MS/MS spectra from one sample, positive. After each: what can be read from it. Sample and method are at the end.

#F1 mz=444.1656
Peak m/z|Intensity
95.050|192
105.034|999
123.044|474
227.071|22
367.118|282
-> The ion is C23H26NO8+. Class: Benzene and substituted derivatives. It comes off at 198 s.

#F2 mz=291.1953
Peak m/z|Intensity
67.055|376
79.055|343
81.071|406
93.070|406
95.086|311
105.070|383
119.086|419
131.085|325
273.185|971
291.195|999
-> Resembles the [M+H-2H2O]+ spectrum of FA 18:2;O3 (m/z 293.2111); the precursor differs by -H2. Ion formula C18H27O3+. The scaffold is a hypothesis. It comes off at 201 s.

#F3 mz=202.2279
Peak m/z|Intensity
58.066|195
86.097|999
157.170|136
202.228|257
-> Fragment formulas: 157.170 C9H21N2+, 86.097 C5H12N+, 58.066 C3H8N+. The ion is C11H28N3+. Class: Organonitrogen compounds. It comes off at 180 s.
Chance of each structure for C11H27N3 [M+H]+: 2,6,10-Trimethyl-2,6,10-triazaundecane, CN(C)CCCN(C)CCCN(C)C 0.51; none of these 0.49

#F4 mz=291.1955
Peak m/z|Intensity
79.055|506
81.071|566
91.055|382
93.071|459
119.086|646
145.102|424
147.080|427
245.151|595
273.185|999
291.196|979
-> The ion is C18H27O3+. It comes off at 198 s.

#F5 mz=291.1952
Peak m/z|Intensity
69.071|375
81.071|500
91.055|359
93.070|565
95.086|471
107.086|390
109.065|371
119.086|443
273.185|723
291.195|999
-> Peaks explained: 273.185 C18H25O2+, 119.086 C9H11+, 107.086 C8H11+, 95.086 C7H11+, 93.070 C7H9+, 81.071 C6H9+. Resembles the [M+H-H2O]+ spectrum of FA 18:3;O2 (m/z 293.2111); the precursor differs by -H2. That gives C18H27O3+. Treat the relationship as a lead only. It comes off at 211 s.

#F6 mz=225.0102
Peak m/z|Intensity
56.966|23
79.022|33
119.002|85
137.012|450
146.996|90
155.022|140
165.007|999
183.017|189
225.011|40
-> Tentative composition C7H10KN2O2S+. It comes off at 162 s.

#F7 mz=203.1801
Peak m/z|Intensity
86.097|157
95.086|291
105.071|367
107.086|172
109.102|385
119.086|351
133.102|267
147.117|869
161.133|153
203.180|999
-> Precursor ion composition C15H23+; no structure assigned. It comes off at 162 s.

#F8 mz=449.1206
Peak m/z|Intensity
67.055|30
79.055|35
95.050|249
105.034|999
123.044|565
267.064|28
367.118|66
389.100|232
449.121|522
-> Peaks explained: 123.044 C7H7O2+, 105.034 C7H5O+, 95.050 C6H7O+. Likely formula C23H22O8 ([M+Na]+, ion C23H22NaO8+). Class: Benzene and substituted derivatives. It comes off at 197 s.
Chance of each structure for C23H22O8 [M+Na]+: HY-N2634, CC(=O)OC1C(OC(=O)c2ccccc2)C=CC(O)C1(O)COC(=O)c1ccccc1 0.18; Uvaridacol A, CC(=O)OC1C(COC(=O)c2ccccc2)=CC(O)C(O)C1OC(=O)c1ccccc1 0.11; Uvaridacol H, CC(=O)OC1C(O)C(OC(=O)c2ccccc2)C=CC1(O)COC(=O)c1ccccc1 0.10; CC(=O)OC1C(OC(=O)c2ccccc2)C(COC(=O)c2ccccc2)=CC(O)C1O 0.05; Uvarigranol E, CC(=O)OCC1(O)C(OC(=O)c2ccccc2)C=CC(OC(=O)c2ccccc2)C1O 0.04; none of these 0.52

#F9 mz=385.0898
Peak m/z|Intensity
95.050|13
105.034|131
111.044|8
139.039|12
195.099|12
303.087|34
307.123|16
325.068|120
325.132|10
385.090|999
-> Fragments: 325.068 C16H14NaO6+, 105.034 C7H5O+. Likely formula C18H18O8 ([M+Na]+, ion C18H18NaO8+). Class: Benzene and substituted derivatives. It comes off at 194 s.
Chance of each structure for C18H18O8 [M+Na]+: Crotepoxide, CC(=O)OC1C2OC2C2OC2(COC(=O)c2ccccc2)C1OC(C)=O 0.33; CC(=O)OC1C=CC(=O)OC1C(COC(=O)c1ccccc1)OC(C)=O 0.10; CC(=O)OCC(OC(C)=O)C1OC(=O)C=CC1OC(=O)c1ccccc1 0.05; C#CC1(O)C(COC(=O)c2ccccc2)OC(OC(C)=O)C1OC(C)=O 0.04; none of these 0.48

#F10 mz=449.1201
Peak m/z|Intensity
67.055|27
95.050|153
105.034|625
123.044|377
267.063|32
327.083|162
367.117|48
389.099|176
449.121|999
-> Likely formula C23H22O8 ([M+Na]+, ion C23H22NaO8+). Class: Benzene and substituted derivatives. It comes off at 206 s.
Chance of each structure for C23H22O8 [M+Na]+: HY-N2634, CC(=O)OC1C(OC(=O)c2ccccc2)C=CC(O)C1(O)COC(=O)c1ccccc1 0.18; Uvaridacol A, CC(=O)OC1C(COC(=O)c2ccccc2)=CC(O)C(O)C1OC(=O)c1ccccc1 0.11; Uvaridacol H, CC(=O)OC1C(O)C(OC(=O)c2ccccc2)C=CC1(O)COC(=O)c1ccccc1 0.10; CC(=O)OC1C(OC(=O)c2ccccc2)C(COC(=O)c2ccccc2)=CC(O)C1O 0.05; Uvarigranol E, CC(=O)OCC1(O)C(OC(=O)c2ccccc2)C=CC(OC(=O)c2ccccc2)C1O 0.04; none of these 0.52

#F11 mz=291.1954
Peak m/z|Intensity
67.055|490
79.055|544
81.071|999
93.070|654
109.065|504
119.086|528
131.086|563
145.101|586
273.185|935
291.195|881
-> Fragments: 273.185 C18H25O2+, 145.101 C11H13+, 131.086 C10H11+, 93.070 C7H9+, 81.071 C6H9+, 79.055 C6H7+. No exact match. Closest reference: FA 18:3;O2 ([M+H-H2O]+ 293.2111), shifted by -2.0157 (-H2). Ion formula C18H27O3+. The link is tentative. It comes off at 209 s.

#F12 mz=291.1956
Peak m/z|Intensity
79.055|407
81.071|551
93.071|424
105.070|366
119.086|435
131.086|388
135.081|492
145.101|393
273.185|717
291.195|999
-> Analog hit: FA 18:3;O2 | [M+H-H2O]+ | delta -2.0157 | -H2. Ion formula C18H27O3+. Treat the relationship as a lead only. It comes off at 194 s.

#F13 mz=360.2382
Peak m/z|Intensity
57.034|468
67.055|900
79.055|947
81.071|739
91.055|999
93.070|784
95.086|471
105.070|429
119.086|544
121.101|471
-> Likely formula C18H30O6 ([M+NH4]+, ion C18H34NO6+). It comes off at 203 s.

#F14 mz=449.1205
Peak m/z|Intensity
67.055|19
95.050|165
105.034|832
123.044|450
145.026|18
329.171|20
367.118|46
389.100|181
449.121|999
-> Main product ions: 389.100 C21H18NaO6+, 123.044 C7H7O2+, 105.034 C7H5O+, 95.050 C6H7O+. Likely formula C23H22O8 ([M+Na]+, ion C23H22NaO8+). Class: Benzene and substituted derivatives. It comes off at 204 s.
Chance of each structure for C23H22O8 [M+Na]+: HY-N2634, CC(=O)OC1C(OC(=O)c2ccccc2)C=CC(O)C1(O)COC(=O)c1ccccc1 0.18; Uvaridacol A, CC(=O)OC1C(COC(=O)c2ccccc2)=CC(O)C(O)C1OC(=O)c1ccccc1 0.11; Uvaridacol H, CC(=O)OC1C(O)C(OC(=O)c2ccccc2)C=CC1(O)COC(=O)c1ccccc1 0.10; CC(=O)OC1C(OC(=O)c2ccccc2)C(COC(=O)c2ccccc2)=CC(O)C1O 0.05; Uvarigranol E, CC(=O)OCC1(O)C(OC(=O)c2ccccc2)C=CC(OC(=O)c2ccccc2)C1O 0.04; none of these 0.52

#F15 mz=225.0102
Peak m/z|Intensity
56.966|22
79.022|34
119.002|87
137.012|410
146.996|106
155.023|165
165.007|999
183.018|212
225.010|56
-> Tentative composition C7H10KN2O2S+. It comes off at 178 s.

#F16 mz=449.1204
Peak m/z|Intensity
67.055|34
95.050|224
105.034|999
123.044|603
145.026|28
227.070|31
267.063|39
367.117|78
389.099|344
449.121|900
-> Likely formula C23H22O8 ([M+Na]+, ion C23H22NaO8+). Class: Benzene and substituted derivatives. It comes off at 201 s.
Chance of each structure for C23H22O8 [M+Na]+: HY-N2634, CC(=O)OC1C(OC(=O)c2ccccc2)C=CC(O)C1(O)COC(=O)c1ccccc1 0.18; Uvaridacol A, CC(=O)OC1C(COC(=O)c2ccccc2)=CC(O)C(O)C1OC(=O)c1ccccc1 0.11; Uvaridacol H, CC(=O)OC1C(O)C(OC(=O)c2ccccc2)C=CC1(O)COC(=O)c1ccccc1 0.10; CC(=O)OC1C(OC(=O)c2ccccc2)C(COC(=O)c2ccccc2)=CC(O)C1O 0.05; Uvarigranol E, CC(=O)OCC1(O)C(OC(=O)c2ccccc2)C=CC(OC(=O)c2ccccc2)C1O 0.04; none of these 0.52

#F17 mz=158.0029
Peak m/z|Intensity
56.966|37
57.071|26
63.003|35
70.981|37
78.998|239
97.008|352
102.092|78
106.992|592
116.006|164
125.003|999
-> Not annotated. It comes off at 185 s.

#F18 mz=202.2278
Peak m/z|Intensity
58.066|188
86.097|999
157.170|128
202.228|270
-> Fragments: 157.170 C9H21N2+, 86.097 C5H12N+, 58.066 C3H8N+. The ion is C11H28N3+. Class: Organonitrogen compounds. It comes off at 183 s.
Chance of each structure for C11H27N3 [M+H]+: 2,6,10-Trimethyl-2,6,10-triazaundecane, CN(C)CCCN(C)CCCN(C)C 0.51; none of these 0.49

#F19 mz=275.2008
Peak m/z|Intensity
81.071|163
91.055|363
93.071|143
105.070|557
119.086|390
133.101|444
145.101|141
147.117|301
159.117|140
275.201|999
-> The ion is C18H27O2+. Class: Fatty Acyls. It comes off at 200 s.

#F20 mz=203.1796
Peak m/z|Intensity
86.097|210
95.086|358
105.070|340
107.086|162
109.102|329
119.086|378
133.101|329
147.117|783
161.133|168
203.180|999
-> Precursor ion composition C15H23+; no structure assigned. It comes off at 191 s.

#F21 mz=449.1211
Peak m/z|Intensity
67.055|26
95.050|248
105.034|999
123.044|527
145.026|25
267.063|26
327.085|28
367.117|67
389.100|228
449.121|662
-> Likely formula C23H22O8 ([M+Na]+, ion C23H22NaO8+). Class: Benzene and substituted derivatives. It comes off at 199 s.
Chance of each structure for C23H22O8 [M+Na]+: HY-N2634, CC(=O)OC1C(OC(=O)c2ccccc2)C=CC(O)C1(O)COC(=O)c1ccccc1 0.18; Uvaridacol A, CC(=O)OC1C(COC(=O)c2ccccc2)=CC(O)C(O)C1OC(=O)c1ccccc1 0.11; Uvaridacol H, CC(=O)OC1C(O)C(OC(=O)c2ccccc2)C=CC1(O)COC(=O)c1ccccc1 0.10; CC(=O)OC1C(OC(=O)c2ccccc2)C(COC(=O)c2ccccc2)=CC(O)C1O 0.05; Uvarigranol E, CC(=O)OCC1(O)C(OC(=O)c2ccccc2)C=CC(OC(=O)c2ccccc2)C1O 0.04; none of these 0.52

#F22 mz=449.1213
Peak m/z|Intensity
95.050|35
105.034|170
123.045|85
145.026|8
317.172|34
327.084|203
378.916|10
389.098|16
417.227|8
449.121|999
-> Fragment formulas: 327.084 C16H16NaO6+, 105.034 C7H5O+. Likely formula C23H22O8 ([M+Na]+, ion C23H22NaO8+). Class: Benzene and substituted derivatives. It comes off at 194 s.
Chance of each structure for C23H22O8 [M+Na]+: HY-N2634, CC(=O)OC1C(OC(=O)c2ccccc2)C=CC(O)C1(O)COC(=O)c1ccccc1 0.18; Uvaridacol A, CC(=O)OC1C(COC(=O)c2ccccc2)=CC(O)C(O)C1OC(=O)c1ccccc1 0.11; Uvaridacol H, CC(=O)OC1C(O)C(OC(=O)c2ccccc2)C=CC1(O)COC(=O)c1ccccc1 0.10; CC(=O)OC1C(OC(=O)c2ccccc2)C(COC(=O)c2ccccc2)=CC(O)C1O 0.05; Uvarigranol E, CC(=O)OCC1(O)C(OC(=O)c2ccccc2)C=CC(OC(=O)c2ccccc2)C1O 0.04; none of these 0.52

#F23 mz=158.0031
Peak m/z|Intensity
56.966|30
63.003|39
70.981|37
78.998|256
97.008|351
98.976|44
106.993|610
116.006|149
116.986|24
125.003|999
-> Not annotated. It comes off at 190 s.

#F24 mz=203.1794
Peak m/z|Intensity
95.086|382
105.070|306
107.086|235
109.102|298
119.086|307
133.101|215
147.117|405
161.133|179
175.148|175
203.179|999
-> Peaks explained: 147.117 C11H15+, 95.086 C7H11+. Precursor ion composition C15H23+; no structure assigned. It comes off at 186 s.

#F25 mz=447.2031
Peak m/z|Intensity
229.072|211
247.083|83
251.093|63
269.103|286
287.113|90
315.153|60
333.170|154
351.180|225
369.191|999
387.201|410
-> No confident match or formula. It comes off at 173 s.

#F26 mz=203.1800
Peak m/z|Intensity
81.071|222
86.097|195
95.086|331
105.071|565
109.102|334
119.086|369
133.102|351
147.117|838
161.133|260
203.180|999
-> Level 4: C15H23+. It comes off at 205 s.

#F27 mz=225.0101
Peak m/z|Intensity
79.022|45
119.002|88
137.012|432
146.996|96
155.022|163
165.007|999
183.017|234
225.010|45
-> Tentative composition C7H10KN2O2S+. It comes off at 176 s.

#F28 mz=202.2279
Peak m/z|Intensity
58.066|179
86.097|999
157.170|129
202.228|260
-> The ion is C11H28N3+. Class: Organonitrogen compounds. It comes off at 178 s.
Chance of each structure for C11H27N3 [M+H]+: 2,6,10-Trimethyl-2,6,10-triazaundecane, CN(C)CCCN(C)CCCN(C)C 0.51; none of these 0.49

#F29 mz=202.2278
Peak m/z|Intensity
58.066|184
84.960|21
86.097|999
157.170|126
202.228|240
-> Fragment formulas: 157.170 C9H21N2+, 86.097 C5H12N+, 58.066 C3H8N+. The ion is C11H28N3+. Class: Organonitrogen compounds. It comes off at 175 s.
Chance of each structure for C11H27N3 [M+H]+: 2,6,10-Trimethyl-2,6,10-triazaundecane, CN(C)CCCN(C)CCCN(C)C 0.51; none of these 0.49

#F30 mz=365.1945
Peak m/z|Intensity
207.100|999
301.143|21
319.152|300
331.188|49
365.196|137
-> Likely formula C18H30O6 ([M+Na]+, ion C18H30NaO6+). It comes off at 205 s.

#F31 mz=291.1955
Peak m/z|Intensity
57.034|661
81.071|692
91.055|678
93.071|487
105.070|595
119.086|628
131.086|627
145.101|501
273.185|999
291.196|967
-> Fragment formulas: 273.185 C18H25O2+, 131.086 C10H11+, 119.086 C9H11+, 91.055 C7H7+, 81.071 C6H9+, 57.034 C3H5O+. The ion is C18H27O3+. It comes off at 191 s.

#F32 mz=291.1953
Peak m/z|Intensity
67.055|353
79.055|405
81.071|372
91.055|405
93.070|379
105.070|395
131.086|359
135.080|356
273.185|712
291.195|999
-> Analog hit: FA 18:4;O | [M+H]+ | delta -2.0157 | -H2. Ion C18H27O3+, neutral C18H26O3. Most simply two fewer hydrogens (one more ring or double bond), position undetermined. The scaffold is a hypothesis. It comes off at 203 s.

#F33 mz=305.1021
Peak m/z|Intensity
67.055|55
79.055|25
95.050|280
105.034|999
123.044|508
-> Fragment formulas: 123.044 C7H7O2+, 105.034 C7H5O+, 95.050 C6H7O+, 67.055 C5H7+. The ion is C16H17O6+. Class: Benzene and substituted derivatives. It comes off at 211 s.
Chance of each structure: cleistodiendiol, CC(=O)OC1C=CC(O)C(O)C1=COC(=O)c1ccccc1 as [M+H]+ 0.08; CC(=O)OC1C=CC(O)C(O)C1(O)COC(=O)c1ccccc1 as [M+H-H2O]+ 0.03; CC(=O)OC1C=CC(O)C(O)(COC(=O)c2ccccc2)C1O as [M+H-H2O]+ 0.03; none of these 0.86

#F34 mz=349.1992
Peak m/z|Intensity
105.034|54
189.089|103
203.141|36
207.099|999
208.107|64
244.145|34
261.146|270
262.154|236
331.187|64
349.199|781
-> Main product ions: 261.146 C14H22NaO3+, 207.099 C10H16NaO3+, 189.089 C10H14NaO2+, 105.034 C7H5O+. Likely formula C18H30O5 ([M+Na]+, ion C18H30NaO5+). It comes off at 193 s.

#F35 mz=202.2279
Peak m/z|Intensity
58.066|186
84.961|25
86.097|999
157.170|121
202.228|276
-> The ion is C11H28N3+. Class: Organonitrogen compounds. It comes off at 161 s.
Chance of each structure for C11H27N3 [M+H]+: 2,6,10-Trimethyl-2,6,10-triazaundecane, CN(C)CCCN(C)CCCN(C)C 0.51; none of these 0.49

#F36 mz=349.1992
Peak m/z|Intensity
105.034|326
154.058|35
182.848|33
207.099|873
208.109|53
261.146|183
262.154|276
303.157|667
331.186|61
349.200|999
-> Fragment formulas: 303.157 C16H24NaO4+, 207.099 C10H16NaO3+. Likely formula C18H30O5 ([M+Na]+, ion C18H30NaO5+). It comes off at 195 s.

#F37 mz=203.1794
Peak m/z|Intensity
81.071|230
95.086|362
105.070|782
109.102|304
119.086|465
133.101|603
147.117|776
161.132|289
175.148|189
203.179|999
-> The ion is C15H23+. It comes off at 202 s.

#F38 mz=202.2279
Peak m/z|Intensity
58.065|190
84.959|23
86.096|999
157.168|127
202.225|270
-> The ion is C11H28N3+. Class: Organonitrogen compounds. It comes off at 164 s.
Chance of each structure for C11H27N3 [M+H]+: 2,6,10-Trimethyl-2,6,10-triazaundecane, CN(C)CCCN(C)CCCN(C)C 0.51; none of these 0.49

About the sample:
Sample origin: Croton meridionalis
MS platform: Q Exactive
Study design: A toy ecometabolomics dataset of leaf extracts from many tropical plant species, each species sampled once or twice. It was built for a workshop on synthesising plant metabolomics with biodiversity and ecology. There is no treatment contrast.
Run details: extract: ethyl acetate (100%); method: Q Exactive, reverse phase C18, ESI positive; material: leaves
Data set: sdiv ecometabolomics toydataset
Keywords: ecometabolomics
Accession: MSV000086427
